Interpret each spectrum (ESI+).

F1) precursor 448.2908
{"data": {"87.044": [44, "C4H7O2+"], "89.060": [28, "C4H9O2+"], "91.054": [100, "C7H7+"], "101.060": [7, "C5H9O2+"], "131.070": [13, "C6H11O3+"], "133.086": [19, "C6H13O3+"], "175.097": [12, "C8H15O4+"], "177.112": [6, "C8H17O4+"], "195.123": [6, "C8H19O5+"], "223.133": 3, "373.223": [12, "C19H33O7+ loss of C3H9NO"], "431.264": [4, "C22H39O8+ loss of NH3"]}}
Result: Likely formula C22H38O8 ([M+NH4]+, ion C22H42NO8+). Class: Benzene and substituted derivatives. Observed at 7.1 min.
Candidates for C22H38O8 [M+NH4]+, with the chance of each: OCCOCCOCCOCCOCCOCCOCCCOCc1ccccc1 11% | something else 89%

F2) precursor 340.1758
{"data": {"111.081": [5, "C7H11O+"], "137.023": [18, "C7H5O3+"], "137.060": [4, "C8H9O2+"], "151.075": 4, "179.107": [15, "C11H15O2+ loss of C6H11NO4"], "203.107": [5, "C13H15O2+ loss of C4H11NO4"], "205.086": [5, "C12H13O3+ loss of C5H13NO3"], "221.118": [94, "C13H17O3+ loss of C4H9NO3"], "263.128": [100, "C15H19O4+ loss of C2H7NO2"]}}
Result: Likely formula C17H22O6 ([M+NH4]+, ion C17H26NO6+). Observed at 7.1 min.

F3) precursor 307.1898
{"data": {"109.065": [8, "C7H9O+ loss of C11H18O3"], "123.081": [12, "C8H11O+ loss of C10H16O3"], "127.076": [4, "C7H11O2+ loss of C11H16O2"], "151.076": [100, "C9H11O2+ loss of C9H16O2"], "189.128": [28, "C13H17O+ loss of C5H10O3"], "207.138": [48, "C13H19O2+ loss of C5H8O2"], "231.139": 3, "233.117": [5, "C14H17O3+ loss of C4H10O"], "249.149": [7, "C15H21O3+ loss of C3H6O"], "251.128": [5, "C14H19O4+ loss of C4H8"], "271.169": [5, "C18H23O2+ loss of 2 H2O"], "289.180": [9, "C18H25O3+ loss of H2O"], "307.190": [34, "C18H27O4+ (precursor)"]}}
Result: Composition C18H27O4+; not identified further. Observed at 7.1 min.

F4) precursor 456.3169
{"data": {"87.044": [18, "C4H7O2+"], "89.060": 3, "101.060": [100, "C5H9O2+"], "103.075": [4, "C5H11O2+"], "131.070": [13, "C6H11O3+"], "410.100": 4}}
Result: Likely formula C21H42O9 ([M+NH4]+, ion C21H46NO9+). Observed at 7.2 min.

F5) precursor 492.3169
{"data": {"87.044": [63, "C4H7O2+"], "89.060": [35, "C4H9O2+"], "91.054": [100, "C7H7+"], "101.060": [7, "C5H9O2+"], "117.091": 3, "131.070": [14, "C6H11O3+"], "133.086": [27, "C6H13O3+"], "175.097": [11, "C8H15O4+"], "177.112": [8, "C8H17O4+"], "223.134": 4, "239.150": 3, "417.249": [8, "C21H37O8+ loss of C3H9NO"]}}
Result: Likely formula C24H42O9 ([M+NH4]+, ion C24H46NO9+). Class: Benzene and substituted derivatives. Observed at 7.2 min.

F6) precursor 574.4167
{"data": {"87.044": [15, "C4H7O2+"], "89.060": [79, "C4H9O2+"], "99.081": [4, "C6H11O+"], "101.060": [27, "C5H9O2+"], "101.096": [5, "C6H13O+"], "103.075": [100, "C5H11O2+"], "115.075": [12, "C6H11O2+"], "117.091": [28, "C6H13O2+"], "131.071": [5, "C6H11O3+"], "133.086": [19, "C6H13O3+"], "140.068": 4, "145.086": [9, "C7H13O3+"], "147.102": [60, "C7H15O3+"], "161.117": [29, "C8H17O3+"], "175.133": [9, "C9H19O3+"], "191.128": [8, "C9H19O4+"], "205.144": [14, "C10H21O4+"], "219.159": [7, "C11H23O4+"], "263.185": [5, "C13H27O5+"], "447.347": 10, "448.354": 5, "557.392": [6, "C27H57O11+ loss of NH3"]}}
Result: Likely formula C27H56O11 ([M+NH4]+, ion C27H60NO11+). Class: Organooxygen compounds. Observed at 7.2 min.

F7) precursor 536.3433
{"data": {"87.044": [78, "C4H7O2+"], "89.060": [49, "C4H9O2+"], "91.054": [100, "C7H7+"], "101.060": [11, "C5H9O2+"], "117.091": [5, "C6H13O2+"], "131.070": [16, "C6H11O3+"], "133.086": [34, "C6H13O3+"], "175.097": [12, "C8H15O4+"], "177.112": [10, "C8H17O4+"], "219.123": 3, "223.133": 3, "447.347": 4, "461.275": [8, "C23H41O9+ loss of C3H9NO"]}}
Result: Likely formula C26H46O10 ([M+NH4]+, ion C26H50NO10+). Observed at 7.3 min.
Candidates for C26H46O10 [M+NH4]+, with the chance of each: OCCOCCOCCOCCOCCOCCOCCOCCOCCCOCc1ccccc1 21% | OCCOCCOCCOCCOCCOCCOCCOCCOCCOCCc1ccccc1 5% | COCCOCCOCCOCCOCCOCCOCCOCCOCCOCc1ccccc1 3% | something else 71%

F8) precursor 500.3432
{"data": {"87.044": [100, "C4H7O2+"], "89.060": [6, "C4H9O2+"], "101.060": [75, "C5H9O2+"], "103.075": [9, "C5H11O2+"], "117.055": [17, "C5H9O3+"], "131.071": [8, "C6H11O3+"]}}
Result: Composition C23H50NO10+; not identified further. Possibly formed in the source. Observed at 7.3 min.

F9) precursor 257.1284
{"data": {"95.049": 2, "95.086": [4, "C7H11+ loss of C8H6N2O2"], "107.085": 2, "137.096": 2, "140.068": 28, "169.087": 5, "179.107": [4, "C11H15O2+ loss of C4H2N2"], "184.113": [7, "C13H14N+ loss of C2H3NO2"], "186.115": 2, "197.083": [9, "C13H11NO+•"], "200.094": [8, "C12H12N2O+•"], "201.102": [3, "C12H13N2O+ loss of C3H4O"], "201.139": [6, "C13H17N2+ loss of C2O2"], "212.107": [20, "C14H14NO+ loss of CH3NO"], "212.201": 20, "213.066": [7, "C12H9N2O2+ loss of C3H8"], "213.103": [3, "C13H13N2O+ loss of C2H4O"], "214.111": 6, "224.095": 2, "227.083": [5, "C13H11N2O2+ loss of C2H6"], "228.089": [41, "C13H12N2O2+•"], "229.098": [36, "C13H13N2O2+ loss of C2H4"], "229.134": [60, "C14H17N2O+ loss of CO"], "239.118": [6, "C15H15N2O+ loss of H2O"], "240.102": [7, "C15H14NO2+ loss of NH3"], "241.097": [9, "C14H13N2O2+ loss of CH4"], "242.105": [57, "C14H14N2O2+•"], "257.129": [100, "C15H17N2O2+ (precursor)"]}}
Result: Composition C15H17N2O2+; not identified further. Observed at 7.3 min.

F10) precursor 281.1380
{"data": {"81.070": [5, "C6H9+"], "83.049": [7, "C5H7O+ loss of C10H14O4"], "83.086": [7, "C6H11+ loss of C9H10O5"], "85.028": [6, "C4H5O2+ loss of C11H16O3"], "105.070": [4, "C8H9+ loss of C7H12O5"], "107.086": [40, "C8H11+ loss of C7H10O5"], "109.065": [5, "C7H9O+ loss of C8H12O4"], "109.101": [9, "C8H13+ loss of C7H8O5"], "119.086": [5, "C9H11+ loss of C6H10O5"], "123.081": [7, "C8H11O+ loss of C7H10O4"], "125.096": [36, "C8H13O+ loss of C7H8O4"], "133.101": [5, "C10H13+ loss of C5H8O5"], "137.096": [8, "C9H13O+ loss of C6H8O4"], "139.075": [5, "C8H11O2+ loss of C7H10O3"], "147.081": [4, "C10H11O+ loss of C5H10O4"], "149.096": [5, "C10H13O+ loss of C5H8O4"], "151.112": [12, "C10H15O+ loss of C5H6O4"], "157.050": [13, "C7H9O4+ loss of C8H12O"], "161.096": [21, "C11H13O+ loss of C4H8O4"], "175.112": [6, "C12H15O+ loss of C3H6O4"], "179.107": [14, "C11H15O2+ loss of C4H6O3"], "193.122": [13, "C12H17O2+ loss of C3H4O3"], "203.107": [28, "C13H15O2+ loss of C2H6O3"], "221.118": [83, "C13H17O3+ loss of C2H4O2"], "235.133": [5, "C14H19O3+ loss of CH2O2"], "239.128": [100, "C13H19O4+ loss of C2H2O"], "263.165": 5, "281.137": [31, "C15H21O5+ (precursor)"]}}
Result: Likely formula C15H20O5 ([M+H]+, ion C15H21O5+). Observed at 7.4 min.

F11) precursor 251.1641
{"data": {"109.101": [3, "C8H13+ loss of C7H10O3"], "119.086": [4, "C9H11+ loss of C6H12O3"], "131.086": [8, "C10H11+ loss of C5H12O3"], "145.101": [10, "C11H13+ loss of C4H10O3"], "173.133": [48, "C13H17+ loss of C2H6O3"], "177.128": [14, "C12H17O+ loss of C3H6O2"], "191.107": [3, "C12H15O2+ loss of C3H8O"], "191.143": [10, "C13H19O+ loss of C2H4O2"], "219.138": [100, "C14H19O2+ loss of CH4O"], "233.154": [3, "C15H21O2+ loss of H2O"], "251.164": [17, "C15H23O3+ (precursor)"]}}
Result: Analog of Methyl jasmonate (CCC=CCC1C(=O)CCC1CC(=O)OC); mass difference +26.0157, +C2H2. Formula C15H22O3, [M+H]+. Probably C2H2 more (two carbons and a double bond); the site is not known. The formula is firmer than the structure. Observed at 7.4 min.

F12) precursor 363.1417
{"data": {"159.080": [8, "C11H11O+"], "163.000": 4, "178.024": 5, "179.032": [6, "C7H8NaO4+ loss of C10H16O3"], "303.120": [100, "C15H20NaO5+ loss of C2H4O2"], "363.141": [91, "C17H24NaO7+ (precursor)"]}}
Result: Likely formula C17H24O7 ([M+Na]+, ion C17H24NaO7+). Observed at 7.4 min.

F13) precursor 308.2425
{"data": {"81.070": [13, "C6H9+"], "97.065": [8, "C6H9O+"], "99.081": [42, "C6H11O+"], "101.096": [10, "C6H13O+"], "115.075": [36, "C6H11O2+ loss of C9H23NO3"], "117.091": [15, "C6H13O2+ loss of C9H21NO3"], "157.123": [100, "C9H17O2+ loss of C6H17NO3"], "175.133": [7, "C9H19O3+ loss of C6H15NO2"], "215.165": [4, "C12H23O3+ loss of C3H11NO2"], "291.216": [46, "C15H31O5+ loss of NH3"]}}
Result: Likely formula C15H30O5 ([M+NH4]+, ion C15H34NO5+). Observed at 7.4 min.

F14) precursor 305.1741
{"data": {"107.086": [6, "C8H11+ loss of C10H14O4"], "109.065": [14, "C7H9O+ loss of C11H16O3"], "123.080": [7, "C8H11O+ loss of C10H14O3"], "143.086": [9, "C11H11+ loss of C7H14O4"], "151.076": [27, "C9H11O2+ loss of C9H14O2"], "159.081": [7, "C11H11O+ loss of C7H14O3"], "159.117": [9, "C12H15+ loss of C6H10O4"], "161.096": [10, "C11H13O+ loss of C7H12O3"], "163.076": [6, "C10H11O2+ loss of C8H14O2"], "173.096": [18, "C12H13O+ loss of C6H12O3"], "173.133": [6, "C13H17+ loss of C5H8O4"], "189.091": [6, "C12H13O2+ loss of C6H12O2"], "189.128": [7, "C13H17O+ loss of C5H8O3"], "201.128": [36, "C14H17O+ loss of C4H8O3"], "203.106": [7, "C13H15O2+ loss of C5H10O2"], "205.123": [10, "C13H17O2+ loss of C5H8O2"], "207.138": [10, "C13H19O2+ loss of C5H6O2"], "219.139": [12, "C14H19O2+ loss of C4H6O2"], "227.144": [10, "C16H19O+ loss of C2H6O3"], "229.123": [25, "C15H17O2+ loss of C3H8O2"], "231.102": [8, "C14H15O3+ loss of C4H10O"], "245.153": [18, "C16H21O2+ loss of C2H4O2"], "247.133": [18, "C15H19O3+ loss of C3H6O"], "259.170": [8, "C17H23O2+ loss of CH2O2"], "263.164": [6, "C16H23O3+ loss of C2H2O"], "269.153": [12, "C18H21O2+ loss of 2 H2O"], "287.164": [25, "C18H23O3+ loss of H2O"], "305.174": [100, "C18H25O4+ (precursor)"]}}
Result: Composition C18H25O4+; not identified further. Observed at 7.4 min.

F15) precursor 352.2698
{"data": {"81.070": [16, "C6H9+"], "83.086": 4, "85.065": [39, "C5H9O+"], "87.081": [18, "C5H11O+"], "89.033": 3, "95.086": 3, "97.064": 3, "99.080": [22, "C6H11O+"], "101.060": [46, "C5H9O2+"], "103.076": [35, "C5H11O2+"], "107.086": [5, "C8H11+"], "109.065": 3, "115.076": [8, "C6H11O2+"], "117.091": [6, "C6H13O2+"], "143.107": [100, "C8H15O2+"], "145.123": [5, "C8H17O2+"], "157.123": [32, "C9H17O2+ loss of C8H21NO4"], "161.117": [7, "C8H17O3+ loss of C9H21NO3"], "201.149": 12, "335.243": [22, "C17H35O6+ loss of NH3"]}}
Result: Likely formula C17H34O6 ([M+NH4]+, ion C17H38NO6+). Class: Organooxygen compounds. Observed at 7.5 min.

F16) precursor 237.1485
{"data": {"93.070": [11, "C7H9+ loss of C7H12O3"], "105.070": [7, "C8H9+ loss of C6H12O3"], "107.086": [23, "C8H11+ loss of C6H10O3"], "109.101": [11, "C8H13+ loss of C6H8O3"], "119.086": [10, "C9H11+ loss of C5H10O3"], "121.101": [16, "C9H13+ loss of C5H8O3"], "123.081": [7, "C8H11O+ loss of C6H10O2"], "131.086": [12, "C10H11+ loss of C4H10O3"], "133.101": [8, "C10H13+ loss of C4H8O3"], "135.081": [30, "C9H11O+ loss of C5H10O2"], "135.117": [12, "C10H15+ loss of C4H6O3"], "137.096": 10, "145.102": [10, "C11H13+ loss of C3H8O3"], "149.096": [10, "C10H13O+ loss of C4H8O2"], "149.133": [9, "C11H17+ loss of C3H4O3"], "159.117": [19, "C12H15+ loss of C2H6O3"], "163.112": [12, "C11H15O+ loss of C3H6O2"], "163.148": [10, "C12H19+ loss of C2H2O3"], "173.133": [20, "C13H17+ loss of CH2O2 + H2O"], "175.112": [8, "C12H15O+ loss of C2H6O2"], "177.091": [6, "C11H13O2+ loss of C3H8O"], "177.128": [22, "C12H17O+ loss of C2H4O2"], "191.143": [46, "C13H19O+ loss of CH2O2"], "199.096": 8, "201.128": [11, "C14H17O+ loss of 2 H2O"], "219.139": [37, "C14H19O2+ loss of H2O"], "219.175": 7, "237.149": [100, "C14H21O3+ (precursor)"]}}
Result: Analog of Terrecyclic Acid (C=C1C(=O)CC2C3CCC(C(=O)O)C12CC3(C)C); mass difference -12.0000, -C. So [M+H]+ of C14H20O3. Treat the relationship as a lead only. Observed at 7.5 min.

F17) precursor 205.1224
{"data": {"81.070": [8, "C6H9+ loss of C7H8O2"], "91.054": [10, "C7H7+ loss of C6H10O2"], "93.070": [9, "C7H9+ loss of C6H8O2"], "105.070": [20, "C8H9+ loss of C5H8O2"], "113.964": 8, "117.070": [13, "C9H9+ loss of C4H8O2"], "119.086": [25, "C9H11+ loss of C4H6O2"], "121.065": [7, "C8H9O+ loss of C5H8O"], "121.101": [15, "C9H13+ loss of C4H4O2"], "123.080": [6, "C8H11O+ loss of C5H6O"], "129.070": [7, "C10H9+ loss of C3H8O2"], "130.077": 7, "131.086": [15, "C10H11+ loss of C3H6O2"], "135.080": [6, "C9H11O+ loss of C4H6O"], "143.086": [6, "C11H11+ loss of C2H6O2"], "145.101": [100, "C11H13+ loss of C2H4O2"], "147.081": [67, "C10H11O+ loss of C3H6O"], "159.081": [6, "C11H11O+ loss of C2H6O"], "159.117": [12, "C12H15+ loss of CH2O2"], "161.097": 5, "163.076": [9, "C10H11O2+ loss of C3H6"], "163.112": [46, "C11H15O+ loss of C2H2O"], "173.096": [7, "C12H13O+ loss of CH4O"], "178.120": 6, "187.076": 6, "187.112": [18, "C13H15O+ loss of H2O"], "187.148": 6, "205.121": [33, "C13H17O2+ (precursor)"]}}
Result: Composition C13H17O2+; not identified further. Observed at 7.5 min.

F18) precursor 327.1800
{"data": {"81.070": [5, "C6H9+"], "83.049": [13, "C5H7O+"], "83.086": [4, "C6H11+"], "95.086": [14, "C7H11+"], "96.089": 8, "97.065": [34, "C6H9O+"], "105.033": 3, "107.086": [5, "C8H11+"], "111.081": 3, "121.102": [5, "C9H13+"], "123.080": [4, "C8H11O+"], "133.101": 3, "135.081": 3, "149.060": [27, "C9H9O2+ loss of C8H18O4"], "151.076": 3, "175.076": 3, "193.086": 4, "207.102": [9, "C12H15O3+ loss of C5H12O3"], "235.096": 10, "253.107": [12, "C13H17O5+ loss of C4H10O"], "263.164": [100, "C16H23O3+ loss of CH2O2 + H2O"], "291.159": [32, "C17H23O4+ loss of 2 H2O"], "291.190": 3, "309.170": [40, "C17H25O5+ loss of H2O"]}}
Result: Composition C17H27O6+; not identified further. Observed at 7.5 min.

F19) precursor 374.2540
{"data": {"87.044": [21, "C4H7O2+"], "89.060": [5, "C4H9O2+"], "91.054": [100, "C7H7+"], "115.076": [8, "C6H11O2+"], "131.071": [8, "C6H11O3+"], "131.086": 3, "133.086": [5, "C6H13O3+"], "149.060": [5, "C9H9O2+"], "241.144": [4, "C13H21O4+ loss of C6H15NO2"], "299.185": [5, "C16H27O5+ loss of C3H9NO"], "310.098": 5, "328.108": 5, "357.228": 4}}
Result: Composition C19H36NO6+; not identified further. Class: Benzene and substituted derivatives. Observed at 7.6 min.

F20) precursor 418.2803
{"data": {"87.044": [18, "C4H7O2+"], "89.060": [12, "C4H9O2+"], "91.054": [100, "C7H7+"], "107.071": [7, "C4H11O3+"], "115.075": [12, "C6H11O2+"], "119.086": 3, "131.086": [5, "C10H11+"], "133.086": [4, "C6H13O3+"], "175.097": [6, "C8H15O4+"], "177.112": 3, "285.169": [10, "C15H25O5+ loss of C6H15NO2"], "343.213": 4, "401.254": 4}}
Result: Likely formula C21H36O7 ([M+NH4]+, ion C21H40NO7+). Class: Benzene and substituted derivatives. Observed at 7.6 min.

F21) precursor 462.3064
{"data": {"87.044": [28, "C4H7O2+"], "89.060": [19, "C4H9O2+"], "91.054": [100, "C7H7+"], "101.060": [5, "C5H9O2+"], "115.075": [11, "C6H11O2+"], "131.070": [11, "C6H11O3+"], "131.086": 4, "133.086": [16, "C6H13O3+"], "151.096": [7, "C6H15O4+"], "175.097": 3, "239.148": 3, "329.195": [7, "C17H29O6+ loss of C6H15NO2"]}}
Result: Likely formula C23H40O8 ([M+NH4]+, ion C23H44NO8+). Class: Benzene and substituted derivatives. Observed at 7.7 min.

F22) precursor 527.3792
{"data": {"87.044": 6, "97.065": 6, "99.081": [4, "C6H11O+"], "101.060": [21, "C5H9O2+"], "101.096": [4, "C6H13O+"], "103.075": [80, "C5H11O2+"], "115.076": [22, "C6H11O2+"], "117.091": [100, "C6H13O2+"], "131.071": 3, "161.118": [27, "C8H17O3+"], "175.133": [29, "C9H19O3+"], "219.160": [11, "C11H23O4+"], "270.047": 3, "447.349": 20, "448.349": 12}}
Result: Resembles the [M+H]+ spectrum of PPG (8) (CC(O)COC(C)COC(C)COC(C)COC(C)COC(C)COC(C)COC(C)CO, m/z 483.3528); the precursor differs by +C2H4O. So [M+H]+ of C26H54O10. The formula is firmer than the structure. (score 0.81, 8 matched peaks). Observed at 7.7 min.

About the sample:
Source: Pseudo-nitzschia delicatissima
Instrument: Q-Exactive
Preparation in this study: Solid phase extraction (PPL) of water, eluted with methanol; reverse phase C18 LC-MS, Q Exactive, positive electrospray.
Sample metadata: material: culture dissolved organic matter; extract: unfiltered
Project: Pseudonitzschia Metabolomes
Tags: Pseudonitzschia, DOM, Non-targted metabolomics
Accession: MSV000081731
